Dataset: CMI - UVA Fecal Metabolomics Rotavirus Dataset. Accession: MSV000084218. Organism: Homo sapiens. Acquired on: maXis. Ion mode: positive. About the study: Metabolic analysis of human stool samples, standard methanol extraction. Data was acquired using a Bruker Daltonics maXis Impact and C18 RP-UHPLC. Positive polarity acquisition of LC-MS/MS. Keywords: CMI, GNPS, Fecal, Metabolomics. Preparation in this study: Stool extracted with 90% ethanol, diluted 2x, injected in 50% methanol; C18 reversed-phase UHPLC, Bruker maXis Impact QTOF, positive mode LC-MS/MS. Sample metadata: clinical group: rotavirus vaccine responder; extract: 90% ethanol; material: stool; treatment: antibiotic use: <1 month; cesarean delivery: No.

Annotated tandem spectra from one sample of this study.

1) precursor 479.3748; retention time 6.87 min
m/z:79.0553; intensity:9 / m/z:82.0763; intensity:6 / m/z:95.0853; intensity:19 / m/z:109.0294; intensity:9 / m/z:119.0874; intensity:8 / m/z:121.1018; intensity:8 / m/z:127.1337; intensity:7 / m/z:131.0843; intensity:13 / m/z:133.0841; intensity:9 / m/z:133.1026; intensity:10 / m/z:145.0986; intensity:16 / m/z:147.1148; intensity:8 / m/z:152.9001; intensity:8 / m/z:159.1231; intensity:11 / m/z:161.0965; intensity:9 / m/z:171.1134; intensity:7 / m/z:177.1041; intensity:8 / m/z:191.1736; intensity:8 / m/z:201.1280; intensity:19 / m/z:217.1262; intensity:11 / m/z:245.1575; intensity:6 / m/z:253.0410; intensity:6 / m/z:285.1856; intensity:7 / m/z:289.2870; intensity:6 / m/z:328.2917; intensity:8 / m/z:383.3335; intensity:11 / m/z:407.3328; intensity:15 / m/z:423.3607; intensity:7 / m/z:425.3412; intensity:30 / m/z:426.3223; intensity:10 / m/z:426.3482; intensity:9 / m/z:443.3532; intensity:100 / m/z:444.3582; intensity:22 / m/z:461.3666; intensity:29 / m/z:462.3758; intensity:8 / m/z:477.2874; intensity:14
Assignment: Composition C29H51O5+; not identified further. Estimated probability 0.96.
Peak assignments: 461.3666: C29H49O4+ (H2O lost) | 443.3532: C29H47O3+ (2 H2O lost) | 425.3412: C29H45O2+ (3 H2O lost) | 407.3328: C29H43O+ (H8O4 lost) | 383.3335: C27H43O+ (C2H8O4 lost) | 201.1280: C14H17O+ | 161.0965: C11H13O+ | 133.1026: C10H13+ | 121.1018: C9H13+ | 109.0294: C6H5O2+ | 95.0853: C7H11+ | 79.0553: C6H7+

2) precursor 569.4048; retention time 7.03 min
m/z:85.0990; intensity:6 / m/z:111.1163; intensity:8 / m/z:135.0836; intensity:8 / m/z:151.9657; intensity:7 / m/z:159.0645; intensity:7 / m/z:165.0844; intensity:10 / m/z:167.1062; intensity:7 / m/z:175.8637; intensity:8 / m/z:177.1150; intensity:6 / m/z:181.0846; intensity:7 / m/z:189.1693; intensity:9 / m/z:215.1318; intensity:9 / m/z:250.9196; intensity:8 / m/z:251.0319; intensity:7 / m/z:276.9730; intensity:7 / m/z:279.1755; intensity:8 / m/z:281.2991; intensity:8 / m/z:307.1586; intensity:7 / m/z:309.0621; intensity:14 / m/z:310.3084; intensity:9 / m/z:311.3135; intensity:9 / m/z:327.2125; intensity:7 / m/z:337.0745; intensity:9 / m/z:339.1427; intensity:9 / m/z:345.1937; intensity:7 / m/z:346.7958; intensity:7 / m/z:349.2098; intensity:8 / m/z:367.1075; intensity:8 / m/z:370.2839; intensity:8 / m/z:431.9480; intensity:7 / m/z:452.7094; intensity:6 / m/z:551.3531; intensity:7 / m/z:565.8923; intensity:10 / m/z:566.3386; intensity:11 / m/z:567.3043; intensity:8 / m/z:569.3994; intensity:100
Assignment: Unknown.

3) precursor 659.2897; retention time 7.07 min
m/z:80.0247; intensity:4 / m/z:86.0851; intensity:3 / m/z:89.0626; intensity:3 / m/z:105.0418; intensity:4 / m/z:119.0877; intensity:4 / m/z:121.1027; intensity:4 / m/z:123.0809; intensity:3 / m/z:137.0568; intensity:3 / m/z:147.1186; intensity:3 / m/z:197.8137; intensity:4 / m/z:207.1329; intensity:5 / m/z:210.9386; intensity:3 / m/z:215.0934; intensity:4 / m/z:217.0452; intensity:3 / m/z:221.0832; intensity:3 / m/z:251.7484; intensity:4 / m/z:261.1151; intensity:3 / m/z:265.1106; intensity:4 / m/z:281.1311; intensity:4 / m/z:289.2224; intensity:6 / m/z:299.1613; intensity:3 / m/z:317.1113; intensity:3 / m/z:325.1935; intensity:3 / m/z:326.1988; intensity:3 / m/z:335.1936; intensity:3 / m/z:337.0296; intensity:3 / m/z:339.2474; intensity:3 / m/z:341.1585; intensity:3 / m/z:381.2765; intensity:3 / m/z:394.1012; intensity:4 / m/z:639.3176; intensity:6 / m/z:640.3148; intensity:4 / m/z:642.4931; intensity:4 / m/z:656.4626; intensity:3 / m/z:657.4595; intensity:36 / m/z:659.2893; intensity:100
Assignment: Unassigned.

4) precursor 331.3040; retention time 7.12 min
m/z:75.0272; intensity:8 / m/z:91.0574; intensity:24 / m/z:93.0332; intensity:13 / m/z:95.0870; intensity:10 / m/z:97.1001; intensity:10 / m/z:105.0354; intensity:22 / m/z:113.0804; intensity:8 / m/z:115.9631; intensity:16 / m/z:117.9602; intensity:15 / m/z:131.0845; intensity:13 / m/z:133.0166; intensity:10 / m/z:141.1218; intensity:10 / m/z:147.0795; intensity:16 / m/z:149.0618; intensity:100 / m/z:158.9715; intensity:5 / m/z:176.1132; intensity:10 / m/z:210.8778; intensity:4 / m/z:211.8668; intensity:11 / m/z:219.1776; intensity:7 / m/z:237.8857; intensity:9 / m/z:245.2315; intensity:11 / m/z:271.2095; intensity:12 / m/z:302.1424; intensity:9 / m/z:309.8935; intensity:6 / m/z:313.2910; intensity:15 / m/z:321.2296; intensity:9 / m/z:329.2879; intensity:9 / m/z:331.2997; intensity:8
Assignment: No confident match or formula.

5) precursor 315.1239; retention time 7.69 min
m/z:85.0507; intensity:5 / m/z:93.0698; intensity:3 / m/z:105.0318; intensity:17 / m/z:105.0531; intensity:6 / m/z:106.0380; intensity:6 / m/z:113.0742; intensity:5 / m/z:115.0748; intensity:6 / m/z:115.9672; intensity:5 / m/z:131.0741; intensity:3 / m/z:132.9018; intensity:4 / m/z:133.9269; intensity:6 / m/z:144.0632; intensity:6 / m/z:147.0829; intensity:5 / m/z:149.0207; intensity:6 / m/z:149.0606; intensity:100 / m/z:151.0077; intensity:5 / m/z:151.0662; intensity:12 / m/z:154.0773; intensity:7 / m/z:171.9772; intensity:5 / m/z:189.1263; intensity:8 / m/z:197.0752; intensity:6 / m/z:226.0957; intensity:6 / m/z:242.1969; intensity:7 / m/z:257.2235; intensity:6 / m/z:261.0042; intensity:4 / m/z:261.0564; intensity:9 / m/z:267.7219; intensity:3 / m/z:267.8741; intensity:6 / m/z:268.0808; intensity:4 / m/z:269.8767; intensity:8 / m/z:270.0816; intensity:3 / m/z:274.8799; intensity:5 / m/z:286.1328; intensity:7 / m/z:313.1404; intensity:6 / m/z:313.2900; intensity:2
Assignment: Likely formula C18H18O5 ([M+H]+, ion C18H19O5+). Estimated probability 0.94.
Ranked candidates for C18H18O5 [M+H]+: 0.22 Diethylene glycol dibenzoate, O=C(OCCOCCOC(=O)c1ccccc1)c1ccccc1 | 0.78 something else
Peak assignments: 149.0606: C9H9O2+ | 115.0748: C6H11O2+

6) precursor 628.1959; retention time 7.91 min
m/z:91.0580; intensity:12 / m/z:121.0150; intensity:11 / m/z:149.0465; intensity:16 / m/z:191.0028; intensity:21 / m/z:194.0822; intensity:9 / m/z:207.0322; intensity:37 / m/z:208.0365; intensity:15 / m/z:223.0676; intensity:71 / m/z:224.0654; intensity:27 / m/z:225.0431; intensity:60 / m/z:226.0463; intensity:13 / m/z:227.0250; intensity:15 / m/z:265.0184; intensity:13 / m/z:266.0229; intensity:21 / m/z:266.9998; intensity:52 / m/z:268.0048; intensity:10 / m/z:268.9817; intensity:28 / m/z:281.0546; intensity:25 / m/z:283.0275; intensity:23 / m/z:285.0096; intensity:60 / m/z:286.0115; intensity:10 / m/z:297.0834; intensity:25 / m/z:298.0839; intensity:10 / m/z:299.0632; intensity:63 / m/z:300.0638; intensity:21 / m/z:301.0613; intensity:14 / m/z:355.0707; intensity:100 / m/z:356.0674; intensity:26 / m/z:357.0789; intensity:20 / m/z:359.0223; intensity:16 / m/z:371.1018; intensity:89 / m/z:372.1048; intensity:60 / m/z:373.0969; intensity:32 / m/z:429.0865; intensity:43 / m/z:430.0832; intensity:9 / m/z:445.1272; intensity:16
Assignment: Unassigned.

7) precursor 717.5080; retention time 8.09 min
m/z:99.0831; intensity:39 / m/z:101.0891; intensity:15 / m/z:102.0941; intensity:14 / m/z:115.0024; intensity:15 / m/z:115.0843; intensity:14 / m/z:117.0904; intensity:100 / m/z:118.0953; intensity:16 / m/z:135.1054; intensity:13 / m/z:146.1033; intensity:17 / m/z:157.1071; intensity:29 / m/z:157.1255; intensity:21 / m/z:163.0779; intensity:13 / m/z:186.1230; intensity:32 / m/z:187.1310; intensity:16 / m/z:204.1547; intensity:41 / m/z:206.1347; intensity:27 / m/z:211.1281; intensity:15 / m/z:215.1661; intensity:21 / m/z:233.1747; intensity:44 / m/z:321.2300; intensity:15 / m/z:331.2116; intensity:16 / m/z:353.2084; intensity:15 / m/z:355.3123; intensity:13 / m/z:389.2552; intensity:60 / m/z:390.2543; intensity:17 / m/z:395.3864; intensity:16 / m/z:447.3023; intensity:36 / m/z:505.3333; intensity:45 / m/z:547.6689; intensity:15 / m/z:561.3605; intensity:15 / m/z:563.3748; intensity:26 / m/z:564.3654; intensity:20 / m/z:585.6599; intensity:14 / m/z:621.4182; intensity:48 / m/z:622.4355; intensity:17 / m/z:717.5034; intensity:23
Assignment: Unassigned.

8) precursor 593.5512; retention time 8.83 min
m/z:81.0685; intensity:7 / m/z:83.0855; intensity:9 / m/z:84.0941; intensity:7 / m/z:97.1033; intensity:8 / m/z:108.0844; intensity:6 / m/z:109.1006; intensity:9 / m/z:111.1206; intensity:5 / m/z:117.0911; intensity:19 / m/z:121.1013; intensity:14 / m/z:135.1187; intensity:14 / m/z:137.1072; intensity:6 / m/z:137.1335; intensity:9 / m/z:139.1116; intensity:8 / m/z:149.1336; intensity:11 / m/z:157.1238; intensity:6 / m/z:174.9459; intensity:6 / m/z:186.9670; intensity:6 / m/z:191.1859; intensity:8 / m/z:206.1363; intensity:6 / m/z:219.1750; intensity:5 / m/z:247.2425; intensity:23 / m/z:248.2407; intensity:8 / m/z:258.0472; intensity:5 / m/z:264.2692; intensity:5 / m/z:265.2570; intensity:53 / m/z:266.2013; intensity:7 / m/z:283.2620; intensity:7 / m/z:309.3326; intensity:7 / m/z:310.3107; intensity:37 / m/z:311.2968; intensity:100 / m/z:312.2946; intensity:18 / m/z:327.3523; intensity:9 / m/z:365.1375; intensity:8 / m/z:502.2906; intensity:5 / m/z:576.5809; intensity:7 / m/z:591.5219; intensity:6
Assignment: Composition C38H73O4+; not identified further. Estimated probability 0.98.
Peak assignments: 311.2968: C20H39O2+ | 247.2425: C18H31+ | 219.1750: C15H23O+ | 157.1238: C9H17O2+ | 149.1336: C11H17+ | 139.1116: C9H15O+ | 137.1335: C10H17+ | 121.1013: C9H13+ | 117.0911: C6H13O2+ | 109.1006: C8H13+ | 83.0855: C6H11+
